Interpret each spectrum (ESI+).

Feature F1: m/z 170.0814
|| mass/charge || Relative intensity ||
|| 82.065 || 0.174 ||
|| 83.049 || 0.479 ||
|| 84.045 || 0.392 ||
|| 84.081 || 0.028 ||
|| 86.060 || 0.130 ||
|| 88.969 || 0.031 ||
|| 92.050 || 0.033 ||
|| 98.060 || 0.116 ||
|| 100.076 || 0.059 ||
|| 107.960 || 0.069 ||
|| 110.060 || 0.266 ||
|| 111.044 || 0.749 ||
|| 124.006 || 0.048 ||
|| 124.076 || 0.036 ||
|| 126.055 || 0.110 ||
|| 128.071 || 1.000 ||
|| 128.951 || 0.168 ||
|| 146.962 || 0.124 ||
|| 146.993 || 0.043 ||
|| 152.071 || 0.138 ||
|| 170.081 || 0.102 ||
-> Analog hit: 2-Acetamidophenol | CC(=O)Nc1ccccc1O | [M+H]+ | delta +18.0106 | +H2O. Ion formula C8H12NO3+. The formula is firmer than the structure. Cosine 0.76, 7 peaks. It comes off at 44 s.

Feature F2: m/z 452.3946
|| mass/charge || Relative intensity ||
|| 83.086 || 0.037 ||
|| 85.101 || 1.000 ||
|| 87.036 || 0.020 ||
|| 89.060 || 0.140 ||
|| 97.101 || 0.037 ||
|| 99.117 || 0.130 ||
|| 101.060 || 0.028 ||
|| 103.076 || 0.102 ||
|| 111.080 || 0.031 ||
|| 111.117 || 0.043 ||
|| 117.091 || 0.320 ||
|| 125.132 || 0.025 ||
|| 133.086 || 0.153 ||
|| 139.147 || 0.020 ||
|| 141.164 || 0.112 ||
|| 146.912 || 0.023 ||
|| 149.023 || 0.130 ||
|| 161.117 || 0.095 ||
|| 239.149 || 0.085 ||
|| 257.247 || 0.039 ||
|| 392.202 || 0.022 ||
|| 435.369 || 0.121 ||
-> Ion C24H54NO6+, likely [M+NH4]+ of C24H50O6; structure open. Likely class: Organooxygen compounds. It comes off at 676 s.
Ranked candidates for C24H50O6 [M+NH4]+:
  CCCCCCCCCCOCC(C)OCC(C)OCC(C)OCC(C)OCCO (in silico): 0.07
  CCCCCCCCCCOCC(C)OCC(C)OCC(C)OCCOCCOC (in silico): 0.07
  not listed: 0.86

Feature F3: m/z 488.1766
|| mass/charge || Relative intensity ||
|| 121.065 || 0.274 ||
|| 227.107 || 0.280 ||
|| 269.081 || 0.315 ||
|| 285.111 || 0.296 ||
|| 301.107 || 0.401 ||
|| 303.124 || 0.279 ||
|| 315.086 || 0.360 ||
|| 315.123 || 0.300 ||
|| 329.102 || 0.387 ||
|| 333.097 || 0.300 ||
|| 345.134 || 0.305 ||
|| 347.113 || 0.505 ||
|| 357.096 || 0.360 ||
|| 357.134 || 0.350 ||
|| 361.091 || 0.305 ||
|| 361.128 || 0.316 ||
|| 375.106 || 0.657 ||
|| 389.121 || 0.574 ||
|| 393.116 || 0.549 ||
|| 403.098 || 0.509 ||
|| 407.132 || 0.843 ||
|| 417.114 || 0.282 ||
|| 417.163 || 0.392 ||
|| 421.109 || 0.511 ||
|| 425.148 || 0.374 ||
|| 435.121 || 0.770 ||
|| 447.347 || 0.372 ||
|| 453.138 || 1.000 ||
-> Ion formula C21H30NO12+; adduct and structure open. It comes off at 244 s.

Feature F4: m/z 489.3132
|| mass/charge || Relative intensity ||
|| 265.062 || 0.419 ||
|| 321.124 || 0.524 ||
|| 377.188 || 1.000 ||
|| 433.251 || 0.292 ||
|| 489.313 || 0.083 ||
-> Ion C29H46O4P+, likely [M+H]+ of C29H45O4P; structure open. Likely class: Organic phosphoric acids and derivatives. It comes off at 716 s.
Ranked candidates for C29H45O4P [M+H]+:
  bis(2,4-ditert-butylphenyl) methyl phosphate, COP(=O)(Oc1ccc(C(C)(C)C)cc1C(C)(C)C)Oc1ccc(C(C)(C)C)cc1C(C)(C)C: 0.30
  Cc1cc(C(C)(C)C)c(OP(=O)(O)Oc2ccc(C(C)(C)C)cc2C(C)(C)C)c(C(C)(C)C)c1 (in silico): 0.08
  not listed: 0.62

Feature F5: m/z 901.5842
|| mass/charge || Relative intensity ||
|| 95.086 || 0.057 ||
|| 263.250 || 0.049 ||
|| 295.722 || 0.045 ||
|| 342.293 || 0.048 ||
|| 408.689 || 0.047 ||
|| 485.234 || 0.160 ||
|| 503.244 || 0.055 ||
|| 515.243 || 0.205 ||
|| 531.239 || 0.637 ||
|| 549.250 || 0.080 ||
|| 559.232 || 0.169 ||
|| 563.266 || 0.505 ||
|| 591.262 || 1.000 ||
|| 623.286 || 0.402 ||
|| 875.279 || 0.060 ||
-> Ion C56H77N4O6+, likely [M+H]+ of C56H76N4O6; structure open. Likely class: Tetrapyrroles and derivatives. It comes off at 725 s.

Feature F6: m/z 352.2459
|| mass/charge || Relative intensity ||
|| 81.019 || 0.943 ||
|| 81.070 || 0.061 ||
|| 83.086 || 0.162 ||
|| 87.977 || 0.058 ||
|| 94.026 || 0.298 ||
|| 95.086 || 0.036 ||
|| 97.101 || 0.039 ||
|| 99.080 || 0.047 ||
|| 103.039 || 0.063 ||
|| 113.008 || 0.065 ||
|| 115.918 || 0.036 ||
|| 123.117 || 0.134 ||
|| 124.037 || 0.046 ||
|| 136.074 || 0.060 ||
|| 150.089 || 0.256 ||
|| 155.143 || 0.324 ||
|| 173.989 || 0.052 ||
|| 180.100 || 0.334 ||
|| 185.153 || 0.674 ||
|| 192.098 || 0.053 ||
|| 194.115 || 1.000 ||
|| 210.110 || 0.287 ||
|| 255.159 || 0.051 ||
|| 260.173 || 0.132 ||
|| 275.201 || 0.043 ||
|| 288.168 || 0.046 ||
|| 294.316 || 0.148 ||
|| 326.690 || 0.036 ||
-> Ion formula C18H35NNaO4+; adduct and structure open. This ion alone may not settle the call. It comes off at 642 s.

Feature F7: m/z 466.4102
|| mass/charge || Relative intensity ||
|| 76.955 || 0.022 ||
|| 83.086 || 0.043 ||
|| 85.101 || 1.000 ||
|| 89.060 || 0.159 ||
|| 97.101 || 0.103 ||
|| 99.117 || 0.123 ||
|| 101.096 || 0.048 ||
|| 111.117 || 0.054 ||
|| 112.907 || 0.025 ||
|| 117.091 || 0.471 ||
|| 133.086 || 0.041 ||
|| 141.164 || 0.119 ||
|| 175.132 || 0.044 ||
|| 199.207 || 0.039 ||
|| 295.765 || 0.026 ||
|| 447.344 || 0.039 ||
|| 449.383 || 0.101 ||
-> Ion C25H56NO6+, likely [M+NH4]+ of C25H52O6; structure open. Likely class: Organooxygen compounds. It comes off at 690 s.
Ranked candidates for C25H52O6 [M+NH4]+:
  CCCCCCCCCCOCC(C)OCC(C)OCC(C)OCC(C)OCC(C)O (in silico): 0.19
  CCCCCCCCCCOC(C)COC(C)COC(C)COC(C)COC(C)CO: 0.04
  not listed: 0.77

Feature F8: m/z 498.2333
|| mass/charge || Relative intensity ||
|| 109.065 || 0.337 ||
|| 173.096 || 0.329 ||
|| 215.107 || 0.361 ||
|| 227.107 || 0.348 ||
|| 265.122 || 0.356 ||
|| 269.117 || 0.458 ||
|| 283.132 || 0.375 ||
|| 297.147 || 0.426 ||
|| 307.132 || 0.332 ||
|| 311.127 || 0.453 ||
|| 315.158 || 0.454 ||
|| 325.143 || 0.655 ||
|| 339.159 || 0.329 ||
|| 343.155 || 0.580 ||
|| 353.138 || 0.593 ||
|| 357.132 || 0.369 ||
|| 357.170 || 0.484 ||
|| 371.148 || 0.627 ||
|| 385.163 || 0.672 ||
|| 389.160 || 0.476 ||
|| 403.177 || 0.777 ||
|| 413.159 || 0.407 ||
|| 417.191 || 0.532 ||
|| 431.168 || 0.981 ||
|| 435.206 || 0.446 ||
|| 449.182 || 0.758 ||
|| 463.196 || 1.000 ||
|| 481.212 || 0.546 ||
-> Ion C24H36NO10+, likely [M+NH4]+ of C24H32O10; structure open. It comes off at 437 s.

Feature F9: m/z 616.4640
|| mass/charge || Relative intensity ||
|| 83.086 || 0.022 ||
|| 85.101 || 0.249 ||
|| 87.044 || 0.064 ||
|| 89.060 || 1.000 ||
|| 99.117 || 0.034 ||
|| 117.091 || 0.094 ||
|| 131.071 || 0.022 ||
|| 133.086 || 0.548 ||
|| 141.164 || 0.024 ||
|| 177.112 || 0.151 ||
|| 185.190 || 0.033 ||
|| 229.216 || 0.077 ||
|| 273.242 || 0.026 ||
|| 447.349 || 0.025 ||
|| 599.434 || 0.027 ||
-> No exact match. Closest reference: Polidocanol, CCCCCCCCCCCCOCCOCCOCCOCCOCCOCCOCCOCCOCCO ([M+NH4]+ 600.4681), shifted by +15.9949 (+O). That gives C30H62O11 ([M+NH4]+). The scaffold is a hypothesis. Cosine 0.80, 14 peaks. It comes off at 617 s.

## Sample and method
Source given for the study: environmental samples
Acquired on: Q Exactive
Method: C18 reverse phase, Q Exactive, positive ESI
Extract: solid phase extraction (PPL), methanol
Material: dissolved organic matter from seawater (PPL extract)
Dataset: Lab ETNP 2017 and 2018
MassIVE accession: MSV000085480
